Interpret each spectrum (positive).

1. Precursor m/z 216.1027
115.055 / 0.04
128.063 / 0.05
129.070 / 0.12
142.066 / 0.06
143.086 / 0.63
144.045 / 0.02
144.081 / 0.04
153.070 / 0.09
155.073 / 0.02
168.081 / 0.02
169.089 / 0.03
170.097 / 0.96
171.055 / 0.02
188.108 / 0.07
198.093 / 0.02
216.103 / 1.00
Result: Ion C13H14NO2+, likely [M+H]+ of C13H13NO2; structure open. Observed at 2.9 min.
Annotated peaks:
  216.103 = C13H14NO2+ precursor
  188.108 = C12H14NO+
  170.097 = C12H12N+
  153.070 = C12H9+
  143.086 = C11H11+
  142.066 = C10H8N+
  129.070 = C10H9+

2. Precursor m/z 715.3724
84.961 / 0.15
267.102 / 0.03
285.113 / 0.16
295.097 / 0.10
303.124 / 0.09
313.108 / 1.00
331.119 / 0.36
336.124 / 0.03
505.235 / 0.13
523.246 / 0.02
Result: Unknown. Observed at 2.9 min.

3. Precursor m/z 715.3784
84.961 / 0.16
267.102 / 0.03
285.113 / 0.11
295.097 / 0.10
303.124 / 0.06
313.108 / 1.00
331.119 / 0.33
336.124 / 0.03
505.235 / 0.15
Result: Unknown. Observed at 2.9 min.

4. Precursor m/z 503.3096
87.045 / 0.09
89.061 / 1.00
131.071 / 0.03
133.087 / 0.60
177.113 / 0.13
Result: undecaethylene glycol, C22H46O12, [M+H]+, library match (level 2). SMILES OCCOCCOCCOCCOCCOCCOCCOCCOCCOCCOCCO. (Organic oxygen compounds / Organooxygen compounds). Observed at 3.1 min.
Annotated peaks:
  177.113 = C8H17O4+ (*CCOCCOCCOCCO)
  133.087 = C6H13O3+ (*CCOCCOCCO)
  131.071 = C6H11O3+
  89.061 = C4H9O2+ (*CCOCCO)
  87.045 = C4H7O2+

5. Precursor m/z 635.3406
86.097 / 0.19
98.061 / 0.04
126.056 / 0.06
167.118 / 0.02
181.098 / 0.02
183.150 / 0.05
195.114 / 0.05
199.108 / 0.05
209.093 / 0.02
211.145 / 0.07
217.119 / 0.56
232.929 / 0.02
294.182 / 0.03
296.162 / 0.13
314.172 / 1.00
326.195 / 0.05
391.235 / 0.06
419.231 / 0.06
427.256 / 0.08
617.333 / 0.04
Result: Ion C30H47N6O9+, likely [M+H]+ of C30H46N6O9; structure open. Class: Polypeptides. Observed at 3.0 min.
Annotated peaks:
  617.333 = C30H45N6O8+
  427.256 = C20H35N4O6+
  326.195 = C12H28N3O7+
  314.172 = C14H24N3O5+
  296.162 = C14H22N3O4+
  217.119 = C9H17N2O4+
  211.145 = C11H19N2O2+
  199.108 = C9H15N2O3+
  195.114 = C10H15N2O2+
  183.150 = C10H19N2O+
  126.056 = C6H8NO2+
  98.061 = C5H8NO+
  86.097 = C5H12N+
Ranked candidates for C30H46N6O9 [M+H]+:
  CC(C)CC(NC(=O)C1CCCN1C(=O)C1CCC(=O)N1)C(=O)N1CCCC1C(=O)N1CCCC1C(=O)NC(C(=O)O)C(C)O (in silico) (13%)
  CCC(C)C(NC(=O)C1CCCN1C(=O)C1CCC(=O)N1)C(=O)N1CCCC1C(=O)N1CCCC1C(=O)NC(C(=O)O)C(C)O (in silico) (3%)
  something else (84%)

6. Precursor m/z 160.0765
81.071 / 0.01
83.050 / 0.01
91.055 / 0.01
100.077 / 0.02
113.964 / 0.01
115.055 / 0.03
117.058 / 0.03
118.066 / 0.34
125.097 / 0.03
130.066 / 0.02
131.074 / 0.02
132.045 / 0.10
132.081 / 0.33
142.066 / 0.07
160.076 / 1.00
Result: The ion is C10H10NO+. Observed at 2.9 min.
Annotated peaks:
  160.076 = C10H10NO+ precursor
  142.066 = C10H8N+
  132.081 = C9H10N+
  132.045 = C8H6NO+
  130.066 = C9H8N+
  118.066 = C8H8N+
  115.055 = C9H7+

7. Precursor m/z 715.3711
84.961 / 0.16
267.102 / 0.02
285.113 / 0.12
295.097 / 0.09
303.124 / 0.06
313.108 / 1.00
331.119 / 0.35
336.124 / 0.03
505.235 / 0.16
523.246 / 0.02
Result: No confident match or formula. Observed at 2.9 min.

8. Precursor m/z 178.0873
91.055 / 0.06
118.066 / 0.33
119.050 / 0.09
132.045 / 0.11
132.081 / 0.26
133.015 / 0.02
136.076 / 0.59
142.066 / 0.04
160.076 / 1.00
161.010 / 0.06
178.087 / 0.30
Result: Ion C10H12NO2+, likely [M+H]+ of C10H11NO2; structure open. Observed at 3.0 min.
Annotated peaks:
  178.087 = C10H12NO2+ precursor
  160.076 = C10H10NO+
  142.066 = C10H8N+
  136.076 = C8H10NO+
  132.081 = C9H10N+
  132.045 = C8H6NO+
  119.050 = C8H7O+
  118.066 = C8H8N+
  91.055 = C7H7+
Ranked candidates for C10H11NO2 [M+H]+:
  3-(2-hydroxyethyl)-1,3-dihydroindol-2-one, O=C1Nc2ccccc2C1CCO (9%)
  3-hydroxy-1,3,4,5-tetrahydro-1-benzazepin-2-one, O=C1Nc2ccccc2CCC1O (8%)
  3a-Hydroxyfuroindoline, OC12CCOC1Nc1ccccc12 (4%)
  CC1c2ccccc2NC(=O)C1O (in silico) (3%)
  something else (76%)

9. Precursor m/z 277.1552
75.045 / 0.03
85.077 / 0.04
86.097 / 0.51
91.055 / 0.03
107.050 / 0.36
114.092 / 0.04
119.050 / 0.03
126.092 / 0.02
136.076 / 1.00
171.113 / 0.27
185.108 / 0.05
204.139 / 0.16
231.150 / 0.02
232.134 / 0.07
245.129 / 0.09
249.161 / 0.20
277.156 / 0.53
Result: [M+H]+, C15H20N2O3, CC(C)CC1NC(=O)C(Cc2ccc(O)cc2)NC1=O, Cyclo(Tyr-Leu) [level 2] A positional isomer or stereoisomer could give the same spectrum. (Organic acids and derivatives / Carboxylic acids and derivatives). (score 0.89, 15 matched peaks). Observed at 2.9 min.
Annotated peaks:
  277.156 = C15H21N2O3+ precursor
  249.161 = C14H21N2O2+
  232.134 = C14H18NO2+
  204.139 = C13H18NO+
  171.113 = C8H15N2O2+
  136.076 = C8H10NO+
  126.092 = C7H12NO+
  119.050 = C8H7O+
  114.092 = C6H12NO+
  107.050 = C7H7O+
  91.055 = C7H7+
  86.097 = C5H12N+

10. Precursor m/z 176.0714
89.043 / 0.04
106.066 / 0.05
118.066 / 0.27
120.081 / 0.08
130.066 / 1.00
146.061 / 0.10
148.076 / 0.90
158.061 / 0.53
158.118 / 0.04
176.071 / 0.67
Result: Ion C10H10NO2+, likely [M+H]+ of C10H9NO2; structure open. Observed at 2.9 min.
Annotated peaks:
  176.071 = C10H10NO2+ precursor
  158.061 = C10H8NO+
  148.076 = C9H10NO+
  146.061 = C9H8NO+
  130.066 = C9H8N+
  120.081 = C8H10N+
  118.066 = C8H8N+
  106.066 = C7H8N+

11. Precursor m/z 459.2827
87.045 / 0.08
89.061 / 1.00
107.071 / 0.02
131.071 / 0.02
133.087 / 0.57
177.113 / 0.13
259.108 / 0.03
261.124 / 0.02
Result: Best structure, with high confidence: decaethylene glycol, OCCOCCOCCOCCOCCOCCOCCOCCOCCOCCO (C20H42O11, [M+H]+). Class: Organooxygen compounds. Observed at 3.0 min.
Annotated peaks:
  177.113 = C8H17O4+ (*CCOCCOCCOCCO)
  133.087 = C6H13O3+ (*CCOCCOCCO)
  89.061 = C4H9O2+ (*CCOCCO)
  87.045 = C4H7O2+
Ranked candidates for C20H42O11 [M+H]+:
  decaethylene glycol, OCCOCCOCCOCCOCCOCCOCCOCCOCCOCCO (92%)
  something else (8%)

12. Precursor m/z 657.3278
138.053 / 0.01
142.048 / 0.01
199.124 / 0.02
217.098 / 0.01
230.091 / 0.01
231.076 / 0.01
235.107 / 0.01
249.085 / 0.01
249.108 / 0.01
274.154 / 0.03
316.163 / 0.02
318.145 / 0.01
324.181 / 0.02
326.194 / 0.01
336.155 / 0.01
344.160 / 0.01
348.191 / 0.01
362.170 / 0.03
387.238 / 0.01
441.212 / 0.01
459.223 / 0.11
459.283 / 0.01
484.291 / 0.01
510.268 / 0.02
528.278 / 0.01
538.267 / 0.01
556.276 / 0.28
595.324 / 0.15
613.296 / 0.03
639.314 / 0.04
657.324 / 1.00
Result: Ion C30H46N6NaO9+, likely [M+Na]+ of C30H46N6O9; structure open. Class: Polypeptides. Observed at 3.0 min.
Annotated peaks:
  657.324 = C30H46N6NaO9+ precursor
  639.314 = C30H44N6NaO8+
  595.324 = C29H44N6NaO6+
  556.276 = C26H39N5NaO7+
  362.170 = C16H25N3NaO5+
  344.160 = C16H23N3NaO4+
  336.155 = C14H23N3NaO5+
  274.154 = C13H21N3NaO2+
  199.124 = C13H15N2+
Ranked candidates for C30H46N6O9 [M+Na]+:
  CC(C)CC(NC(=O)C1CCCN1C(=O)C1CCC(=O)N1)C(=O)N1CCCC1C(=O)N1CCCC1C(=O)NC(C(=O)O)C(C)O (in silico) (13%)
  CCC(C)C(NC(=O)C1CCCN1C(=O)C1CCC(=O)N1)C(=O)N1CCCC1C(=O)N1CCCC1C(=O)NC(C(=O)O)C(C)O (in silico) (7%)
  something else (80%)

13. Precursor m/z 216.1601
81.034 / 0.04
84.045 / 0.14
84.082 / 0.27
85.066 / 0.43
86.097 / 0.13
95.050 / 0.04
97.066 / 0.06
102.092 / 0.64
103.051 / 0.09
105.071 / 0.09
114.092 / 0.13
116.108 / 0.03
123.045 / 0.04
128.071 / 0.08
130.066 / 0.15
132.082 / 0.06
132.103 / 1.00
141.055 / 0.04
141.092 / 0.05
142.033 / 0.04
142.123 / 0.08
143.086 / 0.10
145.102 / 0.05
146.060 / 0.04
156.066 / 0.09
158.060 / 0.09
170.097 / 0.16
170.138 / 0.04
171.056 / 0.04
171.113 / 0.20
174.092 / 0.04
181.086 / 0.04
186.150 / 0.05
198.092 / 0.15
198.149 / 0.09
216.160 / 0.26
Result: Ion C11H22NO3+, likely [M+H]+ of C11H21NO3; structure open. Observed at 3.0 min.
Annotated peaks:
  216.160 = C11H22NO3+ precursor
  198.149 = C11H20NO2+
  186.150 = C10H20NO2+
  145.102 = C11H13+
  142.123 = C8H16NO+
  141.092 = C8H13O2+
  132.103 = C6H14NO2+
  132.082 = C9H10N+
  128.071 = C6H10NO2+
  114.092 = C6H12NO+
  105.071 = C8H9+
  102.092 = C5H12NO+
  97.066 = C6H9O+
  86.097 = C5H12N+
  85.066 = C5H9O+
  84.082 = C5H10N+
  84.045 = C4H6NO+
  81.034 = C5H5O+

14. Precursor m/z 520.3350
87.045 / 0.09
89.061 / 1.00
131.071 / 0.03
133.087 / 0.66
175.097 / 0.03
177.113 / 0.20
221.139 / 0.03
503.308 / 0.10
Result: C22H46O12, seen as [M+NH4]+. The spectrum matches undecaethylene glycol, OCCOCCOCCOCCOCCOCCOCCOCCOCCOCCOCCO (MSI level 2). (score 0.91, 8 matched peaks). Observed at 3.1 min.
Annotated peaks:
  503.308 = C22H47O12+
  221.139 = C10H21O5+ (*CCOCCOCCOCCOCCO)
  177.113 = C8H17O4+ (*CCOCCOCCOCCO)
  175.097 = C8H15O4+
  133.087 = C6H13O3+ (*CCOCCOCCO)
  131.071 = C6H11O3+
  89.061 = C4H9O2+ (*CCOCCO)
  87.045 = C4H7O2+

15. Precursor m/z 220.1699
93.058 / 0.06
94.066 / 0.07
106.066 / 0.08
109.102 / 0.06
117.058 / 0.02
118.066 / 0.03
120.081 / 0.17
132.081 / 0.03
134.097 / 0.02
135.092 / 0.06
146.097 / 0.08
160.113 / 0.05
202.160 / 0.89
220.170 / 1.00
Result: Ion C14H22NO+, likely [M+H]+ of C14H21NO; structure open. Observed at 2.9 min.
Annotated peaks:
  220.170 = C14H22NO+ precursor
  202.160 = C14H20N+
  160.113 = C11H14N+
  146.097 = C10H12N+
  120.081 = C8H10N+
  109.102 = C8H13+
  106.066 = C7H8N+
  94.066 = C6H8N+

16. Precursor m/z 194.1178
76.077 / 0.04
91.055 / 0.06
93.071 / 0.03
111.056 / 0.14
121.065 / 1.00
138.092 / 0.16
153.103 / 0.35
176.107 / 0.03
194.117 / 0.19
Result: The ion is C11H16NO2+. Class: Phenols. Observed at 2.9 min.
Annotated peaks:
  194.117 = C11H16NO2+ precursor
  138.092 = C8H12NO+
  121.065 = C8H9O+
  91.055 = C7H7+

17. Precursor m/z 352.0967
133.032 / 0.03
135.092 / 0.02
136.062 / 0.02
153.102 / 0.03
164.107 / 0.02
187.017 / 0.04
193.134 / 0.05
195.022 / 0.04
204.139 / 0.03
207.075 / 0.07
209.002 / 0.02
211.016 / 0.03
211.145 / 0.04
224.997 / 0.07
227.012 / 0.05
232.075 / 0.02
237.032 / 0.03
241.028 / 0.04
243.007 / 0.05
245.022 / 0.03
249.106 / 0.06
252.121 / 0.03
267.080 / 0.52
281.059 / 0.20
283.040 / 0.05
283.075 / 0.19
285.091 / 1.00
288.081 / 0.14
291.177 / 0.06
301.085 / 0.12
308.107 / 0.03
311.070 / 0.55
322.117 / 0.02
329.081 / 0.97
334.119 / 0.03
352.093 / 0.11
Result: No confident match or formula. Observed at 2.9 min.

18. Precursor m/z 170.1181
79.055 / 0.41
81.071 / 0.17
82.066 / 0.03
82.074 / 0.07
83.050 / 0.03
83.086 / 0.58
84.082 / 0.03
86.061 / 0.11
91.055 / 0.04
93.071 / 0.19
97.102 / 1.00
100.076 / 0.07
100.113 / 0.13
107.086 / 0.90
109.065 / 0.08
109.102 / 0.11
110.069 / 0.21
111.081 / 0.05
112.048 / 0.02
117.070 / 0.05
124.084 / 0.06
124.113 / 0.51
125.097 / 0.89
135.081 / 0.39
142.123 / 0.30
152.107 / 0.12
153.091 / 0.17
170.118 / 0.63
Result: The ion is C9H16NO2+. Observed at 3.0 min.
Annotated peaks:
  170.118 = C9H16NO2+ precursor
  153.091 = C9H13O2+
  152.107 = C9H14NO+
  142.123 = C8H16NO+
  135.081 = C9H11O+
  125.097 = C8H13O+
  124.113 = C8H14N+
  117.070 = C9H9+
  111.081 = C7H11O+
  109.102 = C8H13+
  109.065 = C7H9O+
  107.086 = C8H11+
  100.113 = C6H14N+
  100.076 = C5H10NO+
  97.102 = C7H13+
  93.071 = C7H9+
  91.055 = C7H7+
  86.061 = C4H8NO+
  83.086 = C6H11+
  81.071 = C6H9+
  79.055 = C6H7+

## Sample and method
Listed for the study as a whole: Epicoccum, Bacillus
Acquired on: Q Exactive
Preparation in this study: Crude extracts of 1 L cultures grown for 1 week; analysed on a Q Exactive mass spectrometer.
Material: crude extract of culture
Time: 1 week
Dataset: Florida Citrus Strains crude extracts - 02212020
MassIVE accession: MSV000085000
